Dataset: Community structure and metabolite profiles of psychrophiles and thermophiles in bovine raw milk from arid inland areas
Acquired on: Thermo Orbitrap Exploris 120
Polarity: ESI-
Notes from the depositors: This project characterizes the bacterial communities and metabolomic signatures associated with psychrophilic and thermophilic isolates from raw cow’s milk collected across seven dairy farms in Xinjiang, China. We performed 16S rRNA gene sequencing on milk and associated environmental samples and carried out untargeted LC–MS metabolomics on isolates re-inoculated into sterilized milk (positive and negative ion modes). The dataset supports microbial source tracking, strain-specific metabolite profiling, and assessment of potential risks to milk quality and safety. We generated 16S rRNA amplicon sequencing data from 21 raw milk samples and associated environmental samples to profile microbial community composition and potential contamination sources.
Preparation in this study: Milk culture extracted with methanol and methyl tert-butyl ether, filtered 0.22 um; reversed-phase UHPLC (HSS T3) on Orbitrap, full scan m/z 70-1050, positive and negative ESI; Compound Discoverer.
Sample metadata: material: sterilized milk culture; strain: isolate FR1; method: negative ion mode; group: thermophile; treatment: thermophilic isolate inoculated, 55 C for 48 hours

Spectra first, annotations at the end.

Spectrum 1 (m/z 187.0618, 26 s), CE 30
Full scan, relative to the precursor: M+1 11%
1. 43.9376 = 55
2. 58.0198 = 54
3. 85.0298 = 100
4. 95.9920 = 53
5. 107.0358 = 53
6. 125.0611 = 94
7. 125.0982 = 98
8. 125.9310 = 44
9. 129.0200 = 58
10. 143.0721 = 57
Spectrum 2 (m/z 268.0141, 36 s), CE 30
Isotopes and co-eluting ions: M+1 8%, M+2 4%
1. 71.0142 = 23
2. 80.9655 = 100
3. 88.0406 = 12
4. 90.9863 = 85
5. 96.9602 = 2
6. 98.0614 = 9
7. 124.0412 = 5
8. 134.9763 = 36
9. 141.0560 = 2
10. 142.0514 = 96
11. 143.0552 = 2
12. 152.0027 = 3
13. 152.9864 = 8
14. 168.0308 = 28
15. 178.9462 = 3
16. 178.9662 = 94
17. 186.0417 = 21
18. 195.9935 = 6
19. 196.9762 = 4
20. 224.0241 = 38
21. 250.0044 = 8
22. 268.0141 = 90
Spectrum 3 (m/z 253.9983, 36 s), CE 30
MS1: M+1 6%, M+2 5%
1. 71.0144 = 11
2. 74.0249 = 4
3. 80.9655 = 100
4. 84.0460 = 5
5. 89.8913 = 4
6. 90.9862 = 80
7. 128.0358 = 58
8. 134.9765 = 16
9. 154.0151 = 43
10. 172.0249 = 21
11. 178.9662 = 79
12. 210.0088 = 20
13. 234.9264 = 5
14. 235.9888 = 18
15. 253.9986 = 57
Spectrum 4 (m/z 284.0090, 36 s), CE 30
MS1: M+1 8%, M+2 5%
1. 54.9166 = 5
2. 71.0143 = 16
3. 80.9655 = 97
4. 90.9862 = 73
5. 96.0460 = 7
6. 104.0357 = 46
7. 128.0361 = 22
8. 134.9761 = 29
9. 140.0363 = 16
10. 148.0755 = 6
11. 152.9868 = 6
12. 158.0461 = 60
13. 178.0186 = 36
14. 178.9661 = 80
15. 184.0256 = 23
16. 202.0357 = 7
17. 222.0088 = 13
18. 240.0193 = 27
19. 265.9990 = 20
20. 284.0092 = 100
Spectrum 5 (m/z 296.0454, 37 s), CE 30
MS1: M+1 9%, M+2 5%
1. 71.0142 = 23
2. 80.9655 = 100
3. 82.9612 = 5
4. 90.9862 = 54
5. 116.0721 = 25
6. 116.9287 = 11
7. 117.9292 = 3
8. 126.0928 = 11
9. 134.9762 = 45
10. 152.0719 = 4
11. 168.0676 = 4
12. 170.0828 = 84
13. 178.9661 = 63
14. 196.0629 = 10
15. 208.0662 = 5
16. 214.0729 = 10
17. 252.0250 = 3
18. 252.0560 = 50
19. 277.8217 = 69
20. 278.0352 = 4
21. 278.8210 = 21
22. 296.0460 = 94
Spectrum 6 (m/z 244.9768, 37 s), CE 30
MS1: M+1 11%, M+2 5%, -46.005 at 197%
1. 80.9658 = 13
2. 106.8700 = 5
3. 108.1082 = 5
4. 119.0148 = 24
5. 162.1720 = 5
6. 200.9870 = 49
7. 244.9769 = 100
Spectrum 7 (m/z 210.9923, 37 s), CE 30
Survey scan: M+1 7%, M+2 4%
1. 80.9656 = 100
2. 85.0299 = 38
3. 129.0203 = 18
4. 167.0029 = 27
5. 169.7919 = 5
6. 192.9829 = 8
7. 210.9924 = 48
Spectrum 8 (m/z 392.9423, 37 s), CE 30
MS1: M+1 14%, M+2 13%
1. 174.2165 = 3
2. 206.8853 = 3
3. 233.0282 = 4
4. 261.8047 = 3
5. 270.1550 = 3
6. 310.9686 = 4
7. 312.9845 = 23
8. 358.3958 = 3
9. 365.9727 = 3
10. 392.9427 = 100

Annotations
1 (187.0618): Composition C8H11O5-; not identified further.
Ranked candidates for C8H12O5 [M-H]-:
11% 2-[(2S,5R)-5-(carboxymethyl)oxolan-2-yl]acetic acid, O=C(O)CC1CCC(CC(=O)O)O1
5% CC1(C)OC2C(=O)OC(CO)C2O1
84% not listed
Peak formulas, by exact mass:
143.0721 C7H11O3- (CO2 lost)
129.0200 C5H5O4- (C3H6O lost)
125.0611 C7H9O2- (CH2O3 lost)
107.0358 C3H7O4- (C5H4O lost)
85.0298 C4H5O2-
2 (268.0141): C7H10NO8S-; most likely C7H11NO8S as [M-H]-. No structure assigned. Likely class: Carboxylic acids and derivatives.
Ranked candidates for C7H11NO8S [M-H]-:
12% 4-(2-aminopropanoyloxy)-4-oxo-3-sulfobutanoic acid, CC(N)C(=O)OC(=O)C(CC(=O)O)S(=O)(=O)O
7% CC(NC(=O)C(CC(=O)O)S(=O)(=O)O)C(=O)O (in silico)
7% CC(NC(=O)CC(C(=O)O)S(=O)(=O)O)C(=O)O (in silico)
74% not listed
Peak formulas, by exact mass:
268.0141 C7H10NO8S- precursor
250.0044 C7H8NO7S- (H2O lost)
224.0241 C6H10NO6S- (CO2 lost)
196.9762 C4H5O7S- (C3H5NO lost)
195.9935 C4H6NO6S- (C3H4O2 lost)
186.0417 C7H8NO5- (H2O3S lost)
178.9662 C4H3O6S- (C3H7NO2 lost)
168.0308 C7H6NO4- (H4O4S lost)
152.9864 C3H5O5S-
142.0514 C6H8NO3-
134.9763 C3H3O4S-
124.0412 C6H6NO2-
98.0614 C5H8NO-
90.9863 C2H3O2S-
88.0406 C3H6NO2-
80.9655 HO3S-
71.0142 C3H3O2-
3 (253.9983): C6H8NO8S-; most likely C6H9NO8S as [M-H]-. No structure assigned. Likely class: Carboxylic acids and derivatives.
Ranked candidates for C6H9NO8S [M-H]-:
36% 4-(carboxymethylamino)-4-oxo-2-sulfobutanoic acid, O=C(O)CNC(=O)CC(C(=O)O)S(=O)(=O)O
12% O=C(O)CNC(=O)C(CC(=O)O)S(=O)(=O)O (in silico)
6% 4-(2-amino-2-oxoethoxy)-4-oxo-3-sulfobutanoic acid, NC(=O)COC(=O)C(CC(=O)O)S(=O)(=O)O
46% not listed
Peak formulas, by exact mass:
253.9986 C6H8NO8S- precursor
235.9888 C6H6NO7S- (H2O lost)
210.0088 C5H8NO6S- (CO2 lost)
178.9662 C4H3O6S- (C2H5NO2 lost)
172.0249 C6H6NO5- (H2O3S lost)
154.0151 C6H4NO4- (H4O4S lost)
134.9765 C3H3O4S-
128.0358 C5H6NO3-
90.9862 C2H3O2S-
84.0460 C4H6NO-
80.9655 HO3S-
74.0249 C2H4NO2-
71.0144 C3H3O2-
4 (284.0090): C7H10NO9S-; most likely C7H11NO9S as [M-H]-. No structure assigned. Likely class: Carboxylic acids and derivatives.
Ranked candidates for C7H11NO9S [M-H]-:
18% O=C(CC(C(=O)O)S(=O)(=O)O)NC(CO)C(=O)O (in silico)
6% O=C(O)CC(C(=O)NC(CO)C(=O)O)S(=O)(=O)O (in silico)
76% not listed
Peak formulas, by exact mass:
284.0092 C7H10NO9S- precursor
265.9990 C7H8NO8S- (H2O lost)
240.0193 C6H10NO7S- (CO2 lost)
222.0088 C6H8NO6S- (CH2O3 lost)
202.0357 C7H8NO6- (H2O3S lost)
184.0256 C7H6NO5- (H4O4S lost)
178.9661 C4H3O6S-
178.0186 C5H8NO4S-
158.0461 C6H8NO4-
152.9868 C3H5O5S-
140.0363 C6H6NO3-
134.9761 C3H3O4S-
128.0361 C5H6NO3-
104.0357 C3H6NO3-
96.0460 C5H6NO-
90.9862 C2H3O2S-
80.9655 HO3S-
71.0143 C3H3O2-
5 (296.0454): C9H14NO8S-; most likely C9H15NO8S as [M-H]-. No structure assigned. Likely class: Carboxylic acids and derivatives.
Ranked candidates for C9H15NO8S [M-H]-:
13% CC(C)C(NC(=O)CC(C(=O)O)S(=O)(=O)O)C(=O)O (in silico)
11% CC(C)C(NC(=O)C(CC(=O)O)S(=O)(=O)O)C(=O)O (in silico)
76% not listed
Peak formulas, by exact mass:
296.0460 C9H14NO8S- precursor
278.0352 C9H12NO7S- (H2O lost)
252.0560 C8H14NO6S- (CO2 lost)
214.0729 C9H12NO5- (H2O3S lost)
208.0662 C7H14NO4S- (C2O4 lost)
196.0629 C9H10NO4- (H4O4S lost)
178.9661 C4H3O6S-
170.0828 C8H12NO3-
134.9762 C3H3O4S-
126.0928 C7H12NO-
116.0721 C5H10NO2-
90.9862 C2H3O2S-
80.9655 HO3S-
71.0142 C3H3O2-
6 (244.9768): Composition C8H5O7S-; not identified further.
Peak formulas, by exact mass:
244.9769 C8H5O7S- precursor
200.9870 C7H5O5S- (CO2 lost)
80.9658 HO3S-
7 (210.9923): C5H7O7S-; most likely C5H8O7S as [M-H]-. No structure assigned.
Ranked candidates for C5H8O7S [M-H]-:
7% 2-(sulfomethyl)butanedioic acid, O=C(O)CC(CS(=O)(=O)O)C(=O)O
6% 3-sulfopentanedioic acid, O=C(O)CC(CC(=O)O)S(=O)(=O)O
87% not listed
Peak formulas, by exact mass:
210.9924 C5H7O7S- precursor
192.9829 C5H5O6S- (H2O lost)
167.0029 C4H7O5S- (CO2 lost)
129.0203 C5H5O4- (H2O3S lost)
85.0299 C4H5O2-
80.9656 HO3S-
8 (392.9423): No confident match or formula.
